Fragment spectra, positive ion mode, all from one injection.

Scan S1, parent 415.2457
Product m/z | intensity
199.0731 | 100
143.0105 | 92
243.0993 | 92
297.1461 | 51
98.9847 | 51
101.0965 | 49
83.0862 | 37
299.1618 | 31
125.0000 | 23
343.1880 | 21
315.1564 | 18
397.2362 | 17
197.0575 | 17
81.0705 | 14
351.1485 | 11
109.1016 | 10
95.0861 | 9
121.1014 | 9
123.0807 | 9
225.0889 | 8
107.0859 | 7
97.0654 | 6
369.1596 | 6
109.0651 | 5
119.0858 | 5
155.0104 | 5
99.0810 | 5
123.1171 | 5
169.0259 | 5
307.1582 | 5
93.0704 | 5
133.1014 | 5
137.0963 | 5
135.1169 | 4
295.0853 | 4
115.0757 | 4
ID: [M+H]+ of C18H39O8P; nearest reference C(CC)COCCOP(=O)(OCCOCCCC)OCCOCCC(C)O, or a close isomer. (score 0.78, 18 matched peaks). Observed at 544 s.
Fragment ions: m/z 81.0705 C6H9+ | m/z 83.0862 C6H11+ | m/z 98.9847 H4O4P+ | m/z 99.0810 C6H11O+ | m/z 101.0965 C6H13O+ | m/z 125.0000 C2H6O4P+ | m/z 143.0105 C2H8O5P+ | m/z 155.0104 C3H8O5P+ | m/z 169.0259 C4H10O5P+ | m/z 197.0575 C6H14O5P+ | m/z 199.0731 C6H16O5P+ | m/z 225.0889 C8H18O5P+ (loss of C10H22O3) | m/z 243.0993 C8H20O6P+ (loss of C10H20O2) | m/z 297.1461 C12H26O6P+ (loss of C6H14O2) | m/z 299.1618 C12H28O6P+ (loss of C6H12O2) | m/z 343.1880 C14H32O7P+ (loss of C4H8O) | m/z 397.2362 C18H38O7P+ (loss of H2O)

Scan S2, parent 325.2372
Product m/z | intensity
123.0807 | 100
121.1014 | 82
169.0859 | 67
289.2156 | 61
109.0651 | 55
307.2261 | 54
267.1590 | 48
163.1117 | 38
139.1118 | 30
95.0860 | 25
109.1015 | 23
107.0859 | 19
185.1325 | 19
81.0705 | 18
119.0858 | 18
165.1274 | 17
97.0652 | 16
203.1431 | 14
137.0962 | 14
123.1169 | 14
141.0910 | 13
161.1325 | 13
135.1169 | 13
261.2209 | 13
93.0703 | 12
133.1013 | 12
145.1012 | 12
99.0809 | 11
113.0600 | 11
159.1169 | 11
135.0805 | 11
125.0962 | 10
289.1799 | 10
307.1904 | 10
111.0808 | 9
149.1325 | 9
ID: Likely formula C19H32O4 ([M+H]+, ion C19H33O4+). Confidence 0.82. Observed at 538 s.
Fragment ions: m/z 81.0705 C6H9+ | m/z 93.0703 C7H9+ | m/z 95.0860 C7H11+ | m/z 97.0652 C6H9O+ | m/z 99.0809 C6H11O+ | m/z 107.0859 C8H11+ | m/z 109.0651 C7H9O+ | m/z 109.1015 C8H13+ | m/z 111.0808 C7H11O+ | m/z 113.0600 C6H9O2+ | m/z 119.0858 C9H11+ | m/z 123.1169 C9H15+ | m/z 125.0962 C8H13O+ | m/z 133.1013 C10H13+ (loss of C9H20O4) | m/z 135.0805 C9H11O+ (loss of C10H22O3) | m/z 135.1169 C10H15+ (loss of C9H18O4) | m/z 137.0962 C9H13O+ (loss of C10H20O3) | m/z 139.1118 C9H15O+ (loss of C10H18O3) | m/z 141.0910 C8H13O2+ (loss of C11H20O2) | m/z 145.1012 C11H13+ (loss of C8H20O4) | m/z 149.1325 C11H17+ (loss of C8H16O4) | m/z 159.1169 C12H15+ (loss of C7H18O4) | m/z 161.1325 C12H17+ (loss of C7H16O4) | m/z 163.1117 C11H15O+ (loss of C8H18O3) | m/z 165.1274 C11H17O+ (loss of C8H16O3) | m/z 169.0859 C9H13O3+ (loss of C10H20O) | m/z 267.1590 C15H23O4+ (loss of C4H10)

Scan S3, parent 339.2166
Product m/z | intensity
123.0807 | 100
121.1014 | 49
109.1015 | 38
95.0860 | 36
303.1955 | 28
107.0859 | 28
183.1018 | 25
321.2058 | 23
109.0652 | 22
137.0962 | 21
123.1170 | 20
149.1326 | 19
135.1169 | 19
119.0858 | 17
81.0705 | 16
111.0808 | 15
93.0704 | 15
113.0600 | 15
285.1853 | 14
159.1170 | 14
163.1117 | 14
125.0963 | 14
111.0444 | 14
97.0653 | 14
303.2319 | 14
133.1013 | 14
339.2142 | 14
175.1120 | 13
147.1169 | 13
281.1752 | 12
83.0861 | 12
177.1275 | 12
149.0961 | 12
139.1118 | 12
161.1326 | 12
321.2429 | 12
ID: Composition C19H31O5+; not identified further. Confidence 0.99. Observed at 539 s.
Fragment ions: m/z 81.0705 C6H9+ | m/z 83.0861 C6H11+ | m/z 93.0704 C7H9+ | m/z 95.0860 C7H11+ | m/z 97.0653 C6H9O+ | m/z 107.0859 C8H11+ | m/z 109.0652 C7H9O+ | m/z 109.1015 C8H13+ | m/z 111.0444 C6H7O2+ | m/z 111.0808 C7H11O+ | m/z 113.0600 C6H9O2+ | m/z 119.0858 C9H11+ | m/z 123.1170 C9H15+ | m/z 125.0963 C8H13O+ | m/z 133.1013 C10H13+ | m/z 135.1169 C10H15+ | m/z 137.0962 C9H13O+ | m/z 139.1118 C9H15O+ | m/z 147.1169 C11H15+ (loss of C8H16O5) | m/z 149.0961 C10H13O+ (loss of C9H18O4) | m/z 149.1326 C11H17+ (loss of C8H14O5) | m/z 159.1170 C12H15+ (loss of C7H16O5) | m/z 161.1326 C12H17+ (loss of C7H14O5) | m/z 163.1117 C11H15O+ (loss of C8H16O4) | m/z 175.1120 C12H15O+ (loss of C7H16O4) | m/z 177.1275 C12H17O+ (loss of C7H14O4) | m/z 183.1018 C10H15O3+ (loss of C9H16O2) | m/z 281.1752 C16H25O4+ (loss of C3H6O) | m/z 285.1853 C19H25O2+ (loss of 3 H2O) | m/z 303.1955 C19H27O3+ (loss of 2 H2O) | m/z 339.2142 precursor

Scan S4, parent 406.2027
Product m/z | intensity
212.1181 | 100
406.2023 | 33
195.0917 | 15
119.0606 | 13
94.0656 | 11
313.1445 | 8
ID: Composition C26H24N5+; not identified further. Confidence 0.98. Observed at 547 s.
Fragment ions: m/z 94.0656 C6H8N+ | m/z 119.0606 C7H7N2+ | m/z 195.0917 C13H11N2+ | m/z 212.1181 C13H14N3+ (loss of C13H10N2) | m/z 406.2023 precursor

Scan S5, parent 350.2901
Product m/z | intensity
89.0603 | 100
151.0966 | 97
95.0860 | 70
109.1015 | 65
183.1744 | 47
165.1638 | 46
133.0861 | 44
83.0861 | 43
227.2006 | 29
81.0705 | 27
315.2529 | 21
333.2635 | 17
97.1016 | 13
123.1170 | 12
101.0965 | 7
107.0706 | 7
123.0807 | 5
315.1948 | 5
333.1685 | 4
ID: Likely formula C18H36O5 ([M+NH4]+, ion C18H40NO5+). Confidence 0.98. Observed at 545 s.
Fragment ions: m/z 81.0705 C6H9+ | m/z 83.0861 C6H11+ | m/z 95.0860 C7H11+ | m/z 97.1016 C7H13+ | m/z 101.0965 C6H13O+ | m/z 107.0706 C4H11O3+ | m/z 109.1015 C8H13+ | m/z 123.1170 C9H15+ | m/z 151.0966 C6H15O4+ (loss of C12H25NO) | m/z 165.1638 C12H21+ (loss of C6H19NO5) | m/z 183.1744 C12H23O+ (loss of C6H17NO4) | m/z 333.2635 C18H37O5+ (loss of NH3)

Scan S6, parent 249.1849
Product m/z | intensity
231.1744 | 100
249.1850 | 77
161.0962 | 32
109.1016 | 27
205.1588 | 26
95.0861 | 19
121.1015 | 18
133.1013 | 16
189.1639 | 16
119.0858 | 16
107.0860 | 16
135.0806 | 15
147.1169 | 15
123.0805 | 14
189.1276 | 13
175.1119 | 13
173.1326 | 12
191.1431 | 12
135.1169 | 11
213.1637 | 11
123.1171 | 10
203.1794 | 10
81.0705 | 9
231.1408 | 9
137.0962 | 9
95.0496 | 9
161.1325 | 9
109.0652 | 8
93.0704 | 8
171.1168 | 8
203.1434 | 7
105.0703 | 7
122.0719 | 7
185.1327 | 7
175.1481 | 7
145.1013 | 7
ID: Composition C16H25O2+; not identified further. Confidence 1.00. Observed at 549 s.
Fragment ions: m/z 81.0705 C6H9+ (loss of C10H16O2) | m/z 93.0704 C7H9+ (loss of C9H16O2) | m/z 95.0496 C6H7O+ (loss of C10H18O) | m/z 95.0861 C7H11+ (loss of C9H14O2) | m/z 105.0703 C8H9+ (loss of C8H16O2) | m/z 107.0860 C8H11+ (loss of C8H14O2) | m/z 109.0652 C7H9O+ (loss of C9H16O) | m/z 109.1016 C8H13+ (loss of C8H12O2) | m/z 119.0858 C9H11+ (loss of C7H14O2) | m/z 123.1171 C9H15+ (loss of C7H10O2) | m/z 133.1013 C10H13+ (loss of C6H12O2) | m/z 135.0806 C9H11O+ (loss of C7H14O) | m/z 135.1169 C10H15+ (loss of C6H10O2) | m/z 137.0962 C9H13O+ (loss of C7H12O) | m/z 145.1013 C11H13+ (loss of C5H12O2) | m/z 147.1169 C11H15+ (loss of C5H10O2) | m/z 161.0962 C11H13O+ (loss of C5H12O) | m/z 161.1325 C12H17+ (loss of C4H8O2) | m/z 171.1168 C13H15+ (loss of C3H10O2) | m/z 173.1326 C13H17+ (loss of C3H8O2) | m/z 175.1119 C12H15O+ (loss of C4H10O) | m/z 175.1481 C13H19+ (loss of C3H6O2) | m/z 185.1327 C14H17+ (loss of C2H8O2) | m/z 189.1276 C13H17O+ (loss of C3H8O) | m/z 189.1639 C14H21+ (loss of C2H4O2) | m/z 191.1431 C13H19O+ (loss of C3H6O) | m/z 203.1434 C14H19O+ (loss of C2H6O) | m/z 203.1794 C15H23+ (loss of CH2O2) | m/z 205.1588 C14H21O+ (loss of C2H4O) | m/z 213.1637 C16H21+ (loss of 2 H2O) | m/z 231.1744 C16H23O+ (loss of H2O) | m/z 249.1850 precursor

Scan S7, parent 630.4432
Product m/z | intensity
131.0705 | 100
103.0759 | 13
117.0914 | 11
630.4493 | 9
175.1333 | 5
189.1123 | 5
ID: Likely formula C30H60O12 ([M+NH4]+, ion C30H64NO12+). Confidence 0.96. Observed at 546 s.
Fragment ions: m/z 103.0759 C5H11O2+ | m/z 117.0914 C6H13O2+ | m/z 131.0705 C6H11O3+ | m/z 175.1333 C9H19O3+ | m/z 189.1123 C9H17O4+ | m/z 630.4493 precursor
Ranked candidates for C30H60O12 [M+NH4]+: CC(O)COC(C)COC(C)COC(C)COC(C)COC(C)COC(C)COC(C)COC(C)COC(C)C(=O)O (in silico), p=0.09 | CC(O)COC(C)COC(C)COC(C)COC(C)COC(C)COC(C)COC(C)COC(C)COCCC(=O)O, p=0.06 | other, p=0.85

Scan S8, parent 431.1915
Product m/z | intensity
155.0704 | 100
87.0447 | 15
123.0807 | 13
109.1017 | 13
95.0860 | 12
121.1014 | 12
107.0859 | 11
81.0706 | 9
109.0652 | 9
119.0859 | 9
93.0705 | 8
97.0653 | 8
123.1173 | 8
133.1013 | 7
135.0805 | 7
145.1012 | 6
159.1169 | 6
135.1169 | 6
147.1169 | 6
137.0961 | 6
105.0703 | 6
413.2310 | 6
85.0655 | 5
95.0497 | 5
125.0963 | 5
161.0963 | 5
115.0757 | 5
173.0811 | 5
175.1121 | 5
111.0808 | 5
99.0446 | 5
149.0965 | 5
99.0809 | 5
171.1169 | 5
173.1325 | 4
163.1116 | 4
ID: Best ion formula, uncertain: C20H31O10+. Confidence 0.56. Observed at 543 s.
Fragment ions: m/z 81.0706 C6H9+ | m/z 85.0655 C5H9O+ | m/z 87.0447 C4H7O2+ | m/z 93.0705 C7H9+ | m/z 95.0497 C6H7O+ | m/z 95.0860 C7H11+ | m/z 97.0653 C6H9O+ | m/z 99.0446 C5H7O2+ | m/z 99.0809 C6H11O+ | m/z 105.0703 C8H9+ | m/z 107.0859 C8H11+ | m/z 109.0652 C7H9O+ | m/z 109.1017 C8H13+ | m/z 111.0808 C7H11O+ | m/z 115.0757 C6H11O2+ | m/z 119.0859 C9H11+ | m/z 123.1173 C9H15+ | m/z 125.0963 C8H13O+ | m/z 133.1013 C10H13+ | m/z 135.0805 C9H11O+ | m/z 135.1169 C10H15+ | m/z 137.0961 C9H13O+ | m/z 145.1012 C11H13+ | m/z 147.1169 C11H15+ | m/z 149.0965 C10H13O+ | m/z 155.0704 C8H11O3+ | m/z 159.1169 C12H15+ | m/z 161.0963 C11H13O+ | m/z 163.1116 C11H15O+ | m/z 171.1169 C13H15+ | m/z 173.0811 C8H13O4+ | m/z 173.1325 C13H17+ | m/z 175.1121 C12H15O+

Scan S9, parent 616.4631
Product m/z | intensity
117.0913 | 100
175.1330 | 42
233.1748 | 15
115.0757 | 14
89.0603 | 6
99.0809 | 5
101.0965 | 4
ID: PPG (10), CC(O)COC(C)COC(C)COC(C)COC(C)COC(C)COC(C)COC(C)COC(C)COC(C)CO or a close isomer (C30H62O11, [M+NH4]+). Likely class: Organooxygen compounds. Confidence 0.95. Observed at 546 s.
Fragment ions: m/z 89.0603 C4H9O2+ | m/z 99.0809 C6H11O+ | m/z 101.0965 C6H13O+ | m/z 115.0757 C6H11O2+ | m/z 117.0913 C6H13O2+ | m/z 175.1330 C9H19O3+ | m/z 233.1748 C12H25O4+
Ranked candidates for C30H62O11 [M+NH4]+: PPG (10), CC(O)COC(C)COC(C)COC(C)COC(C)COC(C)COC(C)COC(C)COC(C)COC(C)CO, p=0.48 | CC(O)COC(C)COC(C)COC(C)COC(C)COCC(C)OCC(C)OCC(C)OCC(C)OCC(C)O, p=0.10 | other, p=0.42

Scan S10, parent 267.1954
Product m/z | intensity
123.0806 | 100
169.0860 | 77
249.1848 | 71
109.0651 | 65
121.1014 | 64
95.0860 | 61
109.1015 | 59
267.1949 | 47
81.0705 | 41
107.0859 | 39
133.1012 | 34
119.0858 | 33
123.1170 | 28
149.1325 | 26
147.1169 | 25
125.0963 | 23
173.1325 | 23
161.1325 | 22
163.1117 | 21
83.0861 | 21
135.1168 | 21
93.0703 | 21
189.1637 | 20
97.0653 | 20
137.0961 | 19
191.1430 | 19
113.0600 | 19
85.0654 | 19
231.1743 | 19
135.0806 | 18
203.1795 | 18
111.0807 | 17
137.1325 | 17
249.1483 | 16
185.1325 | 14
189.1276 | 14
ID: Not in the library, but it fragments like b-Caryophyllene oxide (C=C1CCC2OC2(C)CCC2C1CC2(C)C) offset by +46.0055 = +CH2O2. Ion C16H27O3+, neutral C16H26O3. The formula is firmer than the structure. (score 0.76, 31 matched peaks). Observed at 538 s.
Fragment ions: m/z 81.0705 C6H9+ (loss of C10H18O3) | m/z 83.0861 C6H11+ (loss of C10H16O3) | m/z 85.0654 C5H9O+ (loss of C11H18O2) | m/z 93.0703 C7H9+ (loss of C9H18O3) | m/z 95.0860 C7H11+ (loss of C9H16O3) | m/z 97.0653 C6H9O+ (loss of C10H18O2) | m/z 107.0859 C8H11+ (loss of C8H16O3) | m/z 109.0651 C7H9O+ (loss of C9H18O2) | m/z 109.1015 C8H13+ (loss of C8H14O3) | m/z 111.0807 C7H11O+ (loss of C9H16O2) | m/z 113.0600 C6H9O2+ (loss of C10H18O) | m/z 119.0858 C9H11+ (loss of C7H16O3) | m/z 123.1170 C9H15+ (loss of C7H12O3) | m/z 125.0963 C8H13O+ (loss of C8H14O2) | m/z 133.1012 C10H13+ (loss of C6H14O3) | m/z 135.1168 C10H15+ (loss of C6H12O3) | m/z 137.0961 C9H13O+ (loss of C7H14O2) | m/z 137.1325 C10H17+ (loss of C6H10O3) | m/z 147.1169 C11H15+ (loss of C5H12O3) | m/z 149.1325 C11H17+ (loss of C5H10O3) | m/z 161.1325 C12H17+ (loss of C4H10O3) | m/z 169.0860 C9H13O3+ (loss of C7H14) | m/z 203.1795 C15H23+ (loss of CH2O2 + H2O) | m/z 249.1848 C16H25O2+ (loss of H2O) | m/z 267.1949 precursor

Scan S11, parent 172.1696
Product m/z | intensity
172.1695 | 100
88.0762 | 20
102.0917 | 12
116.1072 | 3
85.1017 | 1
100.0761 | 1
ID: Likely formula C10H21NO ([M+H]+, ion C10H22NO+). Confidence 1.00. Observed at 545 s.
Fragment ions: m/z 85.1017 C6H13+ (loss of C4H9NO) | m/z 88.0762 C4H10NO+ (loss of C6H12) | m/z 100.0761 C5H10NO+ (loss of C5H12) | m/z 102.0917 C5H12NO+ (loss of C5H10) | m/z 116.1072 C6H14NO+ (loss of C4H8) | m/z 172.1695 precursor
Ranked candidates for C10H21NO [M+H]+: Decanamide, CCCCCCCCCC(N)=O, p=0.20 | other, p=0.80

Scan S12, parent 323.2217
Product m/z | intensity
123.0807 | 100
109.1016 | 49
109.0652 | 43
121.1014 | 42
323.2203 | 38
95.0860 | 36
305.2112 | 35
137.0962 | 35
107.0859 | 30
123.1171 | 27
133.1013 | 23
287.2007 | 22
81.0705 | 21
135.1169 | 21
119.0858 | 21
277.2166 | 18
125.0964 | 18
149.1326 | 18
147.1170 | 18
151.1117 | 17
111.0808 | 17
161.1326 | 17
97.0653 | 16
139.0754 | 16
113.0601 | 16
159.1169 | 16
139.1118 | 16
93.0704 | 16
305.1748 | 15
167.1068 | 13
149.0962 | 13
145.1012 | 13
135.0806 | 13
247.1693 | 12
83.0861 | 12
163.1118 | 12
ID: Composition C19H31O4+; not identified further. Confidence 0.99. Observed at 542 s.
Fragment ions: m/z 81.0705 C6H9+ | m/z 83.0861 C6H11+ | m/z 93.0704 C7H9+ | m/z 95.0860 C7H11+ | m/z 97.0653 C6H9O+ | m/z 107.0859 C8H11+ | m/z 109.0652 C7H9O+ | m/z 109.1016 C8H13+ | m/z 111.0808 C7H11O+ | m/z 113.0601 C6H9O2+ | m/z 119.0858 C9H11+ | m/z 123.1171 C9H15+ | m/z 125.0964 C8H13O+ (loss of C11H18O3) | m/z 133.1013 C10H13+ (loss of C9H18O4) | m/z 135.0806 C9H11O+ (loss of C10H20O3) | m/z 135.1169 C10H15+ (loss of C9H16O4) | m/z 137.0962 C9H13O+ (loss of C10H18O3) | m/z 139.0754 C8H11O2+ (loss of C11H20O2) | m/z 139.1118 C9H15O+ (loss of C10H16O3) | m/z 145.1012 C11H13+ (loss of C8H18O4) | m/z 147.1170 C11H15+ (loss of C8H16O4) | m/z 149.0962 C10H13O+ (loss of C9H18O3) | m/z 149.1326 C11H17+ (loss of C8H14O4) | m/z 151.1117 C10H15O+ (loss of C9H16O3) | m/z 159.1169 C12H15+ (loss of C7H16O4) | m/z 161.1326 C12H17+ (loss of C7H14O4) | m/z 163.1118 C11H15O+ (loss of C8H16O3) | m/z 167.1068 C10H15O2+ (loss of C9H16O2) | m/z 247.1693 C16H23O2+ (loss of C3H8O2) | m/z 277.2166 C18H29O2+ (loss of CH2O2) | m/z 287.2007 C19H27O2+ (loss of 2 H2O) | m/z 305.2112 C19H29O3+ (loss of H2O) | m/z 323.2203 precursor

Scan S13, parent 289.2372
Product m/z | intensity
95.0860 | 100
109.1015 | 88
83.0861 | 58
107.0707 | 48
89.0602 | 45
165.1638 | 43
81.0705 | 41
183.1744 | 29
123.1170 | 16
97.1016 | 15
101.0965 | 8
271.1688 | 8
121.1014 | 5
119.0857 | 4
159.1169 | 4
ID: Composition C16H33O4+; not identified further. Confidence 0.99. Observed at 540 s.
Fragment ions: m/z 81.0705 C6H9+ | m/z 83.0861 C6H11+ | m/z 95.0860 C7H11+ (loss of C9H22O4) | m/z 97.1016 C7H13+ (loss of C9H20O4) | m/z 101.0965 C6H13O+ (loss of C10H20O3) | m/z 107.0707 C4H11O3+ (loss of C12H22O) | m/z 109.1015 C8H13+ (loss of C8H20O4) | m/z 119.0857 C9H11+ (loss of C7H22O4) | m/z 123.1170 C9H15+ (loss of C7H18O4) | m/z 183.1744 C12H23O+ (loss of C4H10O3)

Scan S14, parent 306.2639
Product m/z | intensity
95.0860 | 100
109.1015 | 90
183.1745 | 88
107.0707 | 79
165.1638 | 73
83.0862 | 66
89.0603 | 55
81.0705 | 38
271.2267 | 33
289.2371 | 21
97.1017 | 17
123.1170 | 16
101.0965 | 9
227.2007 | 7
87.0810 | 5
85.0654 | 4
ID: Likely formula C16H32O4 ([M+NH4]+, ion C16H36NO4+). Confidence 0.97. Observed at 541 s.
Fragment ions: m/z 81.0705 C6H9+ | m/z 83.0862 C6H11+ | m/z 85.0654 C5H9O+ | m/z 87.0810 C5H11O+ | m/z 95.0860 C7H11+ | m/z 97.1017 C7H13+ | m/z 101.0965 C6H13O+ | m/z 107.0707 C4H11O3+ (loss of C12H25NO) | m/z 109.1015 C8H13+ (loss of C8H23NO4) | m/z 123.1170 C9H15+ (loss of C7H21NO4) | m/z 165.1638 C12H21+ (loss of C4H15NO4) | m/z 227.2007 C14H27O2+ (loss of C2H9NO2) | m/z 271.2267 C16H31O3+ (loss of H2O + NH3)

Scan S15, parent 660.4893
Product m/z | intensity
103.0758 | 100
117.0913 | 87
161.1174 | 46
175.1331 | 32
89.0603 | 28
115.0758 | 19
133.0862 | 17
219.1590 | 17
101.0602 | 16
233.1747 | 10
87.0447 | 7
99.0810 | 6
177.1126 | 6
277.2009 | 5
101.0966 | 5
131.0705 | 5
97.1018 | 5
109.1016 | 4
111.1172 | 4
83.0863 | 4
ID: Likely formula C32H66O12 ([M+NH4]+, ion C32H70NO12+). Confidence 0.97. Observed at 543 s.
Fragment ions: m/z 83.0863 C6H11+ | m/z 87.0447 C4H7O2+ | m/z 89.0603 C4H9O2+ | m/z 97.1018 C7H13+ | m/z 99.0810 C6H11O+ | m/z 101.0602 C5H9O2+ | m/z 101.0966 C6H13O+ | m/z 103.0758 C5H11O2+ | m/z 109.1016 C8H13+ | m/z 111.1172 C8H15+ | m/z 115.0758 C6H11O2+ | m/z 117.0913 C6H13O2+ | m/z 131.0705 C6H11O3+ | m/z 133.0862 C6H13O3+ | m/z 161.1174 C8H17O3+ | m/z 175.1331 C9H19O3+ | m/z 177.1126 C8H17O4+ | m/z 219.1590 C11H23O4+ | m/z 233.1747 C12H25O4+ | m/z 277.2009 C14H29O5+
Ranked candidates for C32H66O12 [M+NH4]+: CC(O)COC(C)COC(C)COC(C)COC(C)COC(C)COC(C)COC(C)COC(C)COC(C)COCCO (in silico), p=0.08 | CC(CO)OCC(C)OCC(C)OCC(C)OCC(C)OCC(C)OCC(C)OCC(C)OCC(C)OCC(C)OCCO (in silico), p=0.06 | CCOCC(O)COC(C)COC(C)COC(C)COC(C)COC(C)COC(C)COC(C)COC(C)COC(C)CO, p=0.04 | other, p=0.82

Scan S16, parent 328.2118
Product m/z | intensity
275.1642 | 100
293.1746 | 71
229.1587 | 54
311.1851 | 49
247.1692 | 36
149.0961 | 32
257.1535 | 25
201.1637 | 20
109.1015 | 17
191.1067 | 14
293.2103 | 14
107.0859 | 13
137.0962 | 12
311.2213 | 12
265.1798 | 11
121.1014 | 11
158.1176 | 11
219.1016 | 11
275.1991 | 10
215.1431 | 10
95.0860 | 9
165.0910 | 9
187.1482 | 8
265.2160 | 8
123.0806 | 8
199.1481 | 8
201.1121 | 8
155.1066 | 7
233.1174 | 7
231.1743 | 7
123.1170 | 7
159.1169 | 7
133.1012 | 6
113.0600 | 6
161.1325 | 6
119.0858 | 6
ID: Likely formula C17H26O5 ([M+NH4]+, ion C17H30NO5+). Confidence 0.98. Observed at 544 s.
Fragment ions: m/z 95.0860 C7H11+ | m/z 107.0859 C8H11+ | m/z 109.1015 C8H13+ | m/z 113.0600 C6H9O2+ | m/z 119.0858 C9H11+ | m/z 123.1170 C9H15+ | m/z 133.1012 C10H13+ (loss of C7H17NO5) | m/z 137.0962 C9H13O+ (loss of C8H17NO4) | m/z 149.0961 C10H13O+ (loss of C7H17NO4) | m/z 155.1066 C9H15O2+ (loss of C8H15NO3) | m/z 158.1176 C8H16NO2+ (loss of C9H14O3) | m/z 159.1169 C12H15+ (loss of C5H15NO5) | m/z 161.1325 C12H17+ (loss of C5H13NO5) | m/z 165.0910 C10H13O2+ (loss of C7H17NO3) | m/z 187.1482 C14H19+ (loss of C3H11NO5) | m/z 199.1481 C15H19+ (loss of C2H11NO5) | m/z 201.1121 C10H17O4+ (loss of C7H13NO) | m/z 201.1637 C15H21+ (loss of C2H9NO5) | m/z 215.1431 C15H19O+ (loss of C2H11NO4) | m/z 229.1587 C16H21O+ (loss of CH9NO4) | m/z 231.1743 C16H23O+ (loss of CH7NO4) | m/z 233.1174 C14H17O3+ (loss of C3H13NO2) | m/z 247.1692 C16H23O2+ (loss of CH7NO3) | m/z 257.1535 C17H21O2+ (loss of H9NO3) | m/z 265.1798 C16H25O3+ (loss of CH5NO2) | m/z 275.1642 C17H23O3+ (loss of 2 H2O + NH3)

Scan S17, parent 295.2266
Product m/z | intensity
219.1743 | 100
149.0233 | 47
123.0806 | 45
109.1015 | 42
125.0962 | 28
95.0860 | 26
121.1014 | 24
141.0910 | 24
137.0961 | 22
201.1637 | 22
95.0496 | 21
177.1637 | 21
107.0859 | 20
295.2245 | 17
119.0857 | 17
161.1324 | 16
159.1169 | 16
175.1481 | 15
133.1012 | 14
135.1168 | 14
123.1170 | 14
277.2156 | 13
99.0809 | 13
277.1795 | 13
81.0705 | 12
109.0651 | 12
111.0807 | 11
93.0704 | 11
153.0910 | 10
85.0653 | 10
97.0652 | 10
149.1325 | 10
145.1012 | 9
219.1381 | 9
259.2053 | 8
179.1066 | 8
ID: Composition C18H31O3+; not identified further. Confidence 1.00. Observed at 539 s.
Fragment ions: m/z 81.0705 C6H9+ | m/z 85.0653 C5H9O+ | m/z 93.0704 C7H9+ | m/z 95.0496 C6H7O+ | m/z 95.0860 C7H11+ | m/z 97.0652 C6H9O+ (loss of C12H22O2) | m/z 99.0809 C6H11O+ (loss of C12H20O2) | m/z 107.0859 C8H11+ (loss of C10H20O3) | m/z 109.0651 C7H9O+ (loss of C11H22O2) | m/z 109.1015 C8H13+ (loss of C10H18O3) | m/z 111.0807 C7H11O+ (loss of C11H20O2) | m/z 119.0857 C9H11+ (loss of C9H20O3) | m/z 123.1170 C9H15+ (loss of C9H16O3) | m/z 125.0962 C8H13O+ (loss of C10H18O2) | m/z 133.1012 C10H13+ (loss of C8H18O3) | m/z 135.1168 C10H15+ (loss of C8H16O3) | m/z 137.0961 C9H13O+ (loss of C9H18O2) | m/z 141.0910 C8H13O2+ (loss of C10H18O) | m/z 145.1012 C11H13+ (loss of C7H18O3) | m/z 149.1325 C11H17+ (loss of C7H14O3) | m/z 153.0910 C9H13O2+ (loss of C9H18O) | m/z 159.1169 C12H15+ (loss of C6H16O3) | m/z 161.1324 C12H17+ (loss of C6H14O3) | m/z 175.1481 C13H19+ (loss of C5H12O3) | m/z 177.1637 C13H21+ (loss of C5H10O3) | m/z 179.1066 C11H15O2+ (loss of C7H16O) | m/z 201.1637 C15H21+ (loss of C3H10O3) | m/z 219.1743 C15H23O+ (loss of C3H8O2) | m/z 295.2245 precursor

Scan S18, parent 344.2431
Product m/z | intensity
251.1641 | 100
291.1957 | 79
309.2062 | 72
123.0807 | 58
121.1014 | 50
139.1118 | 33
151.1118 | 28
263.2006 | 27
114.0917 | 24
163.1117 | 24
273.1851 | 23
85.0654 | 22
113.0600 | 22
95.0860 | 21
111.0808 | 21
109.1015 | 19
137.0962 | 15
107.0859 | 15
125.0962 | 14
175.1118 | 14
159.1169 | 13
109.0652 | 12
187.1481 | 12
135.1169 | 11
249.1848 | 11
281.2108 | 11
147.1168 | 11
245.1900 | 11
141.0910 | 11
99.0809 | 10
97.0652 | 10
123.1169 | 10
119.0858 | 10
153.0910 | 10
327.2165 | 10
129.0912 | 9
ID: Composition C18H34NO5+; not identified further. Confidence 1.00. Observed at 542 s.
Fragment ions: m/z 85.0654 C5H9O+ | m/z 95.0860 C7H11+ | m/z 97.0652 C6H9O+ | m/z 99.0809 C6H11O+ | m/z 107.0859 C8H11+ | m/z 109.0652 C7H9O+ | m/z 109.1015 C8H13+ | m/z 111.0808 C7H11O+ | m/z 113.0600 C6H9O2+ | m/z 119.0858 C9H11+ | m/z 123.1169 C9H15+ | m/z 125.0962 C8H13O+ | m/z 129.0912 C7H13O2+ | m/z 135.1169 C10H15+ | m/z 137.0962 C9H13O+ | m/z 139.1118 C9H15O+ | m/z 141.0910 C8H13O2+ | m/z 147.1168 C11H15+ (loss of C7H19NO5) | m/z 151.1118 C10H15O+ (loss of C8H19NO4) | m/z 153.0910 C9H13O2+ (loss of C9H21NO3) | m/z 159.1169 C12H15+ (loss of C6H19NO5) | m/z 163.1117 C11H15O+ (loss of C7H19NO4) | m/z 175.1118 C12H15O+ (loss of C6H19NO4) | m/z 187.1481 C14H19+ (loss of C4H15NO5) | m/z 245.1900 C17H25O+ (loss of CH9NO4) | m/z 249.1848 C16H25O2+ (loss of C2H9NO3) | m/z 251.1641 C15H23O3+ (loss of C3H11NO2) | m/z 263.2006 C17H27O2+ (loss of CH7NO3) | m/z 273.1851 C18H25O2+ (loss of H9NO3) | m/z 291.1957 C18H27O3+ (loss of 2 H2O + NH3) | m/z 309.2062 C18H29O4+ (loss of H2O + NH3)

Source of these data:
Study organism: Bacillariophyta
Mass spectrometer: Q Exactive
Preparation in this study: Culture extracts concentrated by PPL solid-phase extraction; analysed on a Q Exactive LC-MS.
Extract: PPL solid-phase extraction
Study: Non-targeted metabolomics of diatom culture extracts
Tags: Diatom, Exometabolome, Environmental Metabolomics
Accession: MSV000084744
